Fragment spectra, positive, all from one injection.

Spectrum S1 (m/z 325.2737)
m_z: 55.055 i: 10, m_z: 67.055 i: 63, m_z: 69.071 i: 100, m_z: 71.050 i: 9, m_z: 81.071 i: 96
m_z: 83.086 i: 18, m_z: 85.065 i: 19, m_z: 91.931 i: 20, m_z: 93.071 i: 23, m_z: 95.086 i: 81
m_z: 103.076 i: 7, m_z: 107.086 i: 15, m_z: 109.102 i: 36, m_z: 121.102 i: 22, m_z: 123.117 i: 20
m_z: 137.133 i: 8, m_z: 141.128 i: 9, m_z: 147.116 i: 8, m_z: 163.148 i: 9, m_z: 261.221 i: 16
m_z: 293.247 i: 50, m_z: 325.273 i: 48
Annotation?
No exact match. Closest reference: FA 18:2 ([M+H]+ 281.2475), shifted by +44.0262 (+C2H4O). Likely C20H36O3, observed as [M+H]+. The link is tentative. tR 4.5 min.
Peak assignments: 325.273 precursor; 141.128 C9H17O+; 137.133 C10H17+; 123.117 C9H15+; 121.102 C9H13+; 109.102 C8H13+; 107.086 C8H11+; 103.076 C5H11O2+; 95.086 C7H11+; 93.071 C7H9+; 85.065 C5H9O+; 83.086 C6H11+; 81.071 C6H9+; 71.050 C4H7O+; 69.071 C5H9+; 67.055 C5H7+; 55.055 C4H7+

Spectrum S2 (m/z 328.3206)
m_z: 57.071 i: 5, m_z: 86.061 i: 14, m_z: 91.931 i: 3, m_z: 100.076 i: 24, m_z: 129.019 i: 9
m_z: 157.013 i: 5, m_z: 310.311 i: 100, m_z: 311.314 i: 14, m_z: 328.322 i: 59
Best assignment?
C20H42NO2+; most likely C20H41NO2 as [M+H]+. No structure assigned. tR 4.8 min.
Peak assignments: 328.322 precursor; 310.311 C20H40NO+ (H2O lost); 100.076 C5H10NO+; 86.061 C4H8NO+; 57.071 C4H9+

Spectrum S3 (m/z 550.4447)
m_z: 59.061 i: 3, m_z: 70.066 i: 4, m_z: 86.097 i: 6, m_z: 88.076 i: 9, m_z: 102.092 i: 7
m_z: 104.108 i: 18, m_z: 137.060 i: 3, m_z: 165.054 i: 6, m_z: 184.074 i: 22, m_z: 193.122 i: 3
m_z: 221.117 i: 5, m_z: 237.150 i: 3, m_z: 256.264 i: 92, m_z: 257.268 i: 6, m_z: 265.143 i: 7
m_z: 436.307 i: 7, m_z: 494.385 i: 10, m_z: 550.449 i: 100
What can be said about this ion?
Formula C33H59NO5 ([M+H]+), rings plus double bonds: 5. No structure assigned. tR 5.1 min.
Peak assignments: 550.449 precursor; 494.385 C29H52NO5+ (C4H8 lost); 436.307 C25H42NO5+; 265.143 C15H21O4+; 256.264 C16H34NO+; 221.117 C13H17O3+; 165.054 C9H9O3+; 104.108 C5H14NO+; 102.092 C5H12NO+; 88.076 C4H10NO+; 86.097 C5H12N+; 70.066 C4H8N+

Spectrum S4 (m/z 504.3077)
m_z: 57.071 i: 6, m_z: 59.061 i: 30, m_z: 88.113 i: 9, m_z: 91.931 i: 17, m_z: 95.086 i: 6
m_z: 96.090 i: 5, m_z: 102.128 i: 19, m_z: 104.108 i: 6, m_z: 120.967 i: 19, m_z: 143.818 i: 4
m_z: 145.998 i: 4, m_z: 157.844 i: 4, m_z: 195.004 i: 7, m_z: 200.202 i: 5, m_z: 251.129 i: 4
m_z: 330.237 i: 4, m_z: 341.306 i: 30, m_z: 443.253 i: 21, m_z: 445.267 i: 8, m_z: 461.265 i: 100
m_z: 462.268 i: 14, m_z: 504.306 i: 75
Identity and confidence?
Level 3: C23H48NO7P | [M+Na]+ | LPE 18:0 or isomer. Belongs to lysophosphatidylethanolamine. tR 5.2 min.
Peak assignments: 504.306 precursor; 461.265 C21H43NaO7P+ (C2H5N lost); 443.253 C21H41NaO6P+ (C2H7NO lost); 341.306 C21H41O3+; 195.004 C3H9NaO6P+; 145.998 C2H6NNaO3P+; 104.108 C5H14NO+

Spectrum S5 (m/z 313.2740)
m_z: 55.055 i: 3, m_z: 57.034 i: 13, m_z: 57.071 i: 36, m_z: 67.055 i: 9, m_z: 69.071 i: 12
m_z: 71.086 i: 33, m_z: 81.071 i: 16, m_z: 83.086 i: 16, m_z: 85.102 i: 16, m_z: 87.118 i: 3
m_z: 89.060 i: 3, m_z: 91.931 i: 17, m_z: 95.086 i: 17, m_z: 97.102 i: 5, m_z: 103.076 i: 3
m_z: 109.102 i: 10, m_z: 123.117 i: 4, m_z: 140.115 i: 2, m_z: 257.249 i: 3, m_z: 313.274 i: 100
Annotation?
[M+H-H2O]+ of MG 16:0, C19H38O4. tR 5.3 min.
Peak assignments: 313.274 precursor; 257.249 C16H33O2+ (C3H4O lost); 123.117 C9H15+; 109.102 C8H13+; 103.076 C5H11O2+; 97.102 C7H13+; 95.086 C7H11+; 87.118 C6H15+; 85.102 C6H13+; 83.086 C6H11+; 81.071 C6H9+; 71.086 C5H11+; 69.071 C5H9+; 67.055 C5H7+; 57.071 C4H9+; 57.034 C3H5O+; 55.055 C4H7+

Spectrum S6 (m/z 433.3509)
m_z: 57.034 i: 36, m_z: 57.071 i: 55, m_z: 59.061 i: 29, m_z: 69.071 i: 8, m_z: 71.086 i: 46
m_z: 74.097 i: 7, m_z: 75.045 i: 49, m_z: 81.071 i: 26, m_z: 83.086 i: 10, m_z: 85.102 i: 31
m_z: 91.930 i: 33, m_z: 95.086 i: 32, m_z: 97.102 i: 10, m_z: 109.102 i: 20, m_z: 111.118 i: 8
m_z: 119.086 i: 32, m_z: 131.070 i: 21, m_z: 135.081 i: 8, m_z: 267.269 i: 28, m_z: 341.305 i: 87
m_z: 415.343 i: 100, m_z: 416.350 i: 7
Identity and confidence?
C24H49O6+; most likely C24H48O6 as [M+H]+. No structure assigned. Class: Glycerolipids. tR 6.2 min.
Peak assignments: 415.343 C24H47O5+ (H2O lost); 341.305 C21H41O3+ (C3H8O3 lost); 267.269 C18H35O+; 135.081 C9H11O+; 131.070 C6H11O3+; 119.086 C9H11+; 111.118 C8H15+; 109.102 C8H13+; 97.102 C7H13+; 95.086 C7H11+; 85.102 C6H13+; 83.086 C6H11+; 81.071 C6H9+; 75.045 C3H7O2+; 71.086 C5H11+; 69.071 C5H9+; 57.071 C4H9+; 57.034 C3H5O+
Candidates for C24H48O6 [M+H]+, with the chance of each: 3-(2,3-Dihydroxypropoxy)-2-hydroxypropyl stearate, CCCCCCCCCCCCCCCCCC(=O)OCC(O)COCC(O)CO (44%); CCCCCCCCCCCCCCCCCC(=O)OC(CO)COCC(O)CO (5%); [2-(2,3-dihydroxypropoxy)-3-hydroxypropyl] octadecanoate, CCCCCCCCCCCCCCCCCC(=O)OCC(CO)OCC(O)CO (4%); none of these (47%)

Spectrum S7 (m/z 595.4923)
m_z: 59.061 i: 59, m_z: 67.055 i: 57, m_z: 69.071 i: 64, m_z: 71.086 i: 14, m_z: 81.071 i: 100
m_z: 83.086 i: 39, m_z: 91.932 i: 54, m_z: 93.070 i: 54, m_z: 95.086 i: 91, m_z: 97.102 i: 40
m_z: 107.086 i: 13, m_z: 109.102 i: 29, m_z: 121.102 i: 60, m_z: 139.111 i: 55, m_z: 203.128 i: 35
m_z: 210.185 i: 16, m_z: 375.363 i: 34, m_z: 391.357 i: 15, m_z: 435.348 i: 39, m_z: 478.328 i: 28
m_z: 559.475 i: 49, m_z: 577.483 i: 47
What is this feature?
Formula only (level 4): ion C36H67O6+; adduct uncertain. tR 6.7 min.
Peak assignments: 577.483 C36H65O5+ (H2O lost); 559.475 C36H63O4+ (2 H2O lost); 435.348 C27H47O4+; 391.357 C26H47O2+; 375.363 C26H47O+; 203.128 C10H19O4+; 139.111 C9H15O+; 121.102 C9H13+; 109.102 C8H13+; 107.086 C8H11+; 97.102 C7H13+; 95.086 C7H11+; 93.070 C7H9+; 83.086 C6H11+; 81.071 C6H9+; 71.086 C5H11+; 69.071 C5H9+; 67.055 C5H7+

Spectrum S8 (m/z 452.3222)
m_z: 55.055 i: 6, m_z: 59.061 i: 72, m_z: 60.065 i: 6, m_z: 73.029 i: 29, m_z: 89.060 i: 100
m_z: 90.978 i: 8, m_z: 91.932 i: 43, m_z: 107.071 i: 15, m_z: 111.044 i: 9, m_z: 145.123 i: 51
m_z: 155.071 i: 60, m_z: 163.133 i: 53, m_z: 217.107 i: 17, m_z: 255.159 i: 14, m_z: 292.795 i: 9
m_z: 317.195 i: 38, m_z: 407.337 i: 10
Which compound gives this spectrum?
Bis[2-(2-butoxyethoxy)ethyl] hexandioate, CCCCOCCOCCOC(=O)CCCCC(=O)OCCOCCOCCCC or a close isomer (C22H42O8, [M+NH4]+). tR 7.6 min.
Peak assignments: 217.107 C10H17O5+; 163.133 C8H19O3+; 155.071 C8H11O3+; 145.123 C8H17O2+; 111.044 C6H7O2+; 107.071 C4H11O3+; 89.060 C4H9O2+; 73.029 C3H5O2+; 55.055 C4H7+
Candidates for C22H42O8 [M+NH4]+, with the chance of each: Bis[2-(2-butoxyethoxy)ethyl] hexandioate, CCCCOCCOCCOC(=O)CCCCC(=O)OCCOCCOCCCC (36%); bis[2-[2-(2-methylpropoxy)ethoxy]ethyl] hexanedioate, CC(C)COCCOCCOC(=O)CCCCC(=O)OCCOCCOCC(C)C (4%); bis[2-(2-butoxyethoxy)ethyl] 2-propylpropanedioate, CCCCOCCOCCOC(=O)C(CCC)C(=O)OCCOCCOCCCC (4%); none of these (56%)

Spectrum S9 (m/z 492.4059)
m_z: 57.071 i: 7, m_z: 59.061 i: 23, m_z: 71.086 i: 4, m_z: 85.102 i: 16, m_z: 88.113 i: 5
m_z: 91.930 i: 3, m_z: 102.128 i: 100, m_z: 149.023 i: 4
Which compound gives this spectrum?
The ion is C30H54NO4+. Class: Benzene and substituted derivatives. tR 9.0 min.
Peak assignments: 149.023 C8H5O3+; 85.102 C6H13+; 57.071 C4H9+

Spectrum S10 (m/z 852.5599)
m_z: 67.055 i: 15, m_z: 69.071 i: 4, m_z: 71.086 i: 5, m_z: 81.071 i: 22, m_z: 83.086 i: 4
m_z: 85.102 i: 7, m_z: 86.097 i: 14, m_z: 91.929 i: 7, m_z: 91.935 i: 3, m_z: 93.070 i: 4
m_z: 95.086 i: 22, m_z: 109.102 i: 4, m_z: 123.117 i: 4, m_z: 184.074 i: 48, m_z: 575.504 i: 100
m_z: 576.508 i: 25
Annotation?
The ion is C43H83NO13P+. Class: Glycerophospholipids. tR 10.6 min.
Peak assignments: 575.504 C37H67O4+; 184.074 C5H15NO4P+; 123.117 C9H15+; 109.102 C8H13+; 95.086 C7H11+; 85.102 C6H13+; 81.071 C6H9+; 71.086 C5H11+; 67.055 C5H7+

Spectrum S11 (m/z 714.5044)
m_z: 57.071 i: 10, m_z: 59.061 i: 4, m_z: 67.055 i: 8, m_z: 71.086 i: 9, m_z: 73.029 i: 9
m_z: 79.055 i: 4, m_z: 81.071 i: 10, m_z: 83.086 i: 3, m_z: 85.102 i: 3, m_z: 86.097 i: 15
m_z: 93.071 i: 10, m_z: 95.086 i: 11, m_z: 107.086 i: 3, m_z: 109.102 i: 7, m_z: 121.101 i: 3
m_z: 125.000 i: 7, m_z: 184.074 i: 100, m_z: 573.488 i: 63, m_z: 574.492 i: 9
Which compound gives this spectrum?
The ion is C39H73NO8P+. Class: Glycerophospholipids. tR 12.2 min.
Peak assignments: 573.488 C37H65O4+; 184.074 C5H15NO4P+; 125.000 C2H6O4P+; 109.102 C8H13+; 95.086 C7H11+; 93.071 C7H9+; 86.097 C5H12N+; 81.071 C6H9+; 73.029 C3H5O2+; 71.086 C5H11+; 67.055 C5H7+; 57.071 C4H9+

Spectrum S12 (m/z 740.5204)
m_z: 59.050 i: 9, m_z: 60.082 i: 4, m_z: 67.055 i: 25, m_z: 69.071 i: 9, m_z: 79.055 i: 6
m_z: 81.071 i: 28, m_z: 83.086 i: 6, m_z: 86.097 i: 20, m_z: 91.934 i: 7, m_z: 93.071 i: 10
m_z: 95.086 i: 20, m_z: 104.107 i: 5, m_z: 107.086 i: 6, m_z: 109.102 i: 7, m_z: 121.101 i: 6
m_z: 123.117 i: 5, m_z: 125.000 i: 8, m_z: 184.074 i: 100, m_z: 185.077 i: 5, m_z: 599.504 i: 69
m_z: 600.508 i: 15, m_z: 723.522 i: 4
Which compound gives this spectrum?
The ion is C41H75NO8P+. Class: Glycerophospholipids. tR 12.3 min.
Peak assignments: 599.504 C39H67O4+; 184.074 C5H15NO4P+; 125.000 C2H6O4P+; 123.117 C9H15+; 121.101 C9H13+; 109.102 C8H13+; 107.086 C8H11+; 104.107 C5H14NO+; 95.086 C7H11+; 93.071 C7H9+; 86.097 C5H12N+; 83.086 C6H11+; 81.071 C6H9+; 79.055 C6H7+; 69.071 C5H9+; 67.055 C5H7+; 60.082 C3H10N+; 59.050 C3H7O+

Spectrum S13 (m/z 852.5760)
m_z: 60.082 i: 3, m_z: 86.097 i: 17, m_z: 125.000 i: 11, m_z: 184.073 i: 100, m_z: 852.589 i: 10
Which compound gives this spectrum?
The ion is C47H83NO10P+. Class: Glycerophospholipids. tR 12.6 min.
Peak assignments: 852.589 precursor; 184.073 C5H15NO4P+; 125.000 C2H6O4P+; 86.097 C5H12N+

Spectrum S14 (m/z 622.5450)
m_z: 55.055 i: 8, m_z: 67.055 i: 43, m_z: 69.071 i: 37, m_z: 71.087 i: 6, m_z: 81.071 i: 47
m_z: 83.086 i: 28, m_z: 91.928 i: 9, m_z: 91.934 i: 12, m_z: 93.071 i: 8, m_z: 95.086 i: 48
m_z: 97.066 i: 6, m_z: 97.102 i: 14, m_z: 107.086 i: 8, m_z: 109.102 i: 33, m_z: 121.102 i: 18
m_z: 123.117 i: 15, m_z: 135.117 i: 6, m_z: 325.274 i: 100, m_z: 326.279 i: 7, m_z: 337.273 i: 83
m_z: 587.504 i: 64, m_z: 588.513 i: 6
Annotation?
C38H72NO5+; most likely C38H68O5 as [M+NH4]+. No structure assigned. Class: Glycerolipids. tR 13.4 min.
Peak assignments: 587.504 C38H67O4+ (H2O + NH3 lost); 337.273 C21H37O3+; 325.274 C20H37O3+; 135.117 C10H15+; 123.117 C9H15+; 121.102 C9H13+; 109.102 C8H13+; 107.086 C8H11+; 97.102 C7H13+; 97.066 C6H9O+; 95.086 C7H11+; 93.071 C7H9+; 83.086 C6H11+; 81.071 C6H9+; 71.087 C5H11+; 69.071 C5H9+; 67.055 C5H7+; 55.055 C4H7+

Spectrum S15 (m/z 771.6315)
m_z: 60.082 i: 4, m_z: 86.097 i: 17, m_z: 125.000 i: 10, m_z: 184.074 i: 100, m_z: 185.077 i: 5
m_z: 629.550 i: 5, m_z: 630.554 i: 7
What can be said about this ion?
[M+H]+ of SM 39:2;O2, C44H87N2O6P. tR 13.4 min.
Peak assignments: 184.074 C5H15NO4P+; 86.097 C5H12N+

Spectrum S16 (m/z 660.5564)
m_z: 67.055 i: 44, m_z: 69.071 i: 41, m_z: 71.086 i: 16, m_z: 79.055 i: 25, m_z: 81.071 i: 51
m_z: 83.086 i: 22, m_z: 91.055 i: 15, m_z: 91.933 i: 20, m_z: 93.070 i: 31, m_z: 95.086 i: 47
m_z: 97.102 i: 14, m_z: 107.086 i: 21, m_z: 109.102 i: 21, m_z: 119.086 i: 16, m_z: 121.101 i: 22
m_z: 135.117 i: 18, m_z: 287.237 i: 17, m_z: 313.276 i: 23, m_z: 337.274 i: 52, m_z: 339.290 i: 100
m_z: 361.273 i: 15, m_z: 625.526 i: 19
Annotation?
Level 3: DG 38:5 | C41H70O5 | [M+NH4]+. tR 13.4 min.
Peak assignments: 625.526 C41H69O4+ (H2O + NH3 lost); 361.273 C23H37O3+; 339.290 C21H39O3+; 337.274 C21H37O3+; 313.276 C19H37O3+; 287.237 C20H31O+; 135.117 C10H15+; 121.101 C9H13+; 119.086 C9H11+; 109.102 C8H13+; 107.086 C8H11+; 97.102 C7H13+; 95.086 C7H11+; 93.070 C7H9+; 91.055 C7H7+; 83.086 C6H11+; 81.071 C6H9+; 79.055 C6H7+; 71.086 C5H11+; 69.071 C5H9+; 67.055 C5H7+

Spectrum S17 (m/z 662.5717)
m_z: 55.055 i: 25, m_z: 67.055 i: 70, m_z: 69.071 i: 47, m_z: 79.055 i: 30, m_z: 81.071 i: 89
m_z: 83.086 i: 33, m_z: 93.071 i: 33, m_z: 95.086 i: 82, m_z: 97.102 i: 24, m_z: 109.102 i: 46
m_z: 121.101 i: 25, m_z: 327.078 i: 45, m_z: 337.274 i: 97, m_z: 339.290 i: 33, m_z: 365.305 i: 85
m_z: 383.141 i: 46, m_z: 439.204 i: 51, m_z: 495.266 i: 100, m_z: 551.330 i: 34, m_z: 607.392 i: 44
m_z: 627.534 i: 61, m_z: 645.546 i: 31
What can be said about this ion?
DG 38:4, C41H72O5, [M+NH4]+; diacylglycerol by its class-specific fragments. tR 13.7 min.
Peak assignments: 645.546 C41H73O5+ (NH3 lost); 627.534 C41H71O4+ (H2O + NH3 lost); 365.305 C23H41O3+; 339.290 C21H39O3+; 337.274 C21H37O3+; 121.101 C9H13+; 109.102 C8H13+; 97.102 C7H13+; 95.086 C7H11+; 93.071 C7H9+; 83.086 C6H11+; 81.071 C6H9+; 79.055 C6H7+; 69.071 C5H9+; 67.055 C5H7+; 55.055 C4H7+

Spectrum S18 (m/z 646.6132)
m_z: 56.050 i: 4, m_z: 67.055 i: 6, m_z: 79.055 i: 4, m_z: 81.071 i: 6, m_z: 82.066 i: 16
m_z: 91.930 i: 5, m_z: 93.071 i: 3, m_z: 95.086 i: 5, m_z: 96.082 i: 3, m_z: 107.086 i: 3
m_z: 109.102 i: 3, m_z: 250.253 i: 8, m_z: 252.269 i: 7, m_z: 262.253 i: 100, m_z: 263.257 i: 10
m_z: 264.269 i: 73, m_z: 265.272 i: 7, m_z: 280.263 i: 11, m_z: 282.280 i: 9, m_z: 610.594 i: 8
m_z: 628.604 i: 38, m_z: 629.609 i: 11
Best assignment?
Cer 42:3;O2, C42H79NO3, [M+H]+; ceramide by its class-specific fragments. tR 14.1 min.
Peak assignments: 628.604 C42H78NO2+ (H2O lost); 610.594 C42H76NO+ (2 H2O lost); 282.280 C18H36NO+; 280.263 C18H34NO+; 264.269 C18H34N+; 262.253 C18H32N+; 252.269 C17H34N+; 250.253 C17H32N+; 95.086 C7H11+; 82.066 C5H8N+; 81.071 C6H9+; 67.055 C5H7+

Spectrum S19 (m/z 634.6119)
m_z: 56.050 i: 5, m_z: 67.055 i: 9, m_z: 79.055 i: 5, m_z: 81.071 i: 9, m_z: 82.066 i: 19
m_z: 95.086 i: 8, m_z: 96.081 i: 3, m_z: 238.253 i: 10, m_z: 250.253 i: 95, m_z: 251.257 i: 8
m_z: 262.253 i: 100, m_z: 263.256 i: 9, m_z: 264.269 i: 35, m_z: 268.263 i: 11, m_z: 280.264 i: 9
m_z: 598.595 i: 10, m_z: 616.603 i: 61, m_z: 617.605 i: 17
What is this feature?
[M+H]+ of Cer 41:2;O2, C41H79NO3 (rule-based lipid annotation). tR 14.4 min.
Peak assignments: 616.603 C41H78NO2+ (H2O lost); 598.595 C41H76NO+ (2 H2O lost); 280.264 C18H34NO+; 268.263 C17H34NO+; 264.269 C18H34N+; 262.253 C18H32N+; 250.253 C17H32N+; 238.253 C16H32N+; 95.086 C7H11+; 82.066 C5H8N+; 81.071 C6H9+; 79.055 C6H7+; 67.055 C5H7+; 56.050 C3H6N+

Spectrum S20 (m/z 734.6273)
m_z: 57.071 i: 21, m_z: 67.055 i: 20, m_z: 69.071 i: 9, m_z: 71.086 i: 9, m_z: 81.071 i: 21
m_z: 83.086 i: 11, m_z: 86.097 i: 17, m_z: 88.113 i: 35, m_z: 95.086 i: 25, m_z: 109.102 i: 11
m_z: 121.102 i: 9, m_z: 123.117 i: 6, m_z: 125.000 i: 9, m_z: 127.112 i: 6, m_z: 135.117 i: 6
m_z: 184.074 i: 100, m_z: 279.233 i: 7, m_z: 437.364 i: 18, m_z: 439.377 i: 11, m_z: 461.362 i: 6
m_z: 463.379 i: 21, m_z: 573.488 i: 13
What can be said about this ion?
Level 4: C45H84NO6+. tR 14.7 min.
Peak assignments: 573.488 C37H65O4+; 463.379 C29H51O4+; 461.362 C29H49O4+; 439.377 C27H51O4+; 437.364 C27H49O4+; 279.233 C18H31O2+; 135.117 C10H15+; 127.112 C8H15O+; 123.117 C9H15+; 121.102 C9H13+; 109.102 C8H13+; 95.086 C7H11+; 83.086 C6H11+; 81.071 C6H9+; 71.086 C5H11+; 69.071 C5H9+; 67.055 C5H7+; 57.071 C4H9+

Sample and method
Organism: Homo sapiens
Mass spectrometer: Q-Exactive
Study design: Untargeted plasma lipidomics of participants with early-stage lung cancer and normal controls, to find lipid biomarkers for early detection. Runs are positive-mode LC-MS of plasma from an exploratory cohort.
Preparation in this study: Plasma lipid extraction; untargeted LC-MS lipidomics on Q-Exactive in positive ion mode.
Material: plasma
Method: positive mode LC-MS, Q-Exactive
Clinical group: early-stage lung cancer
Data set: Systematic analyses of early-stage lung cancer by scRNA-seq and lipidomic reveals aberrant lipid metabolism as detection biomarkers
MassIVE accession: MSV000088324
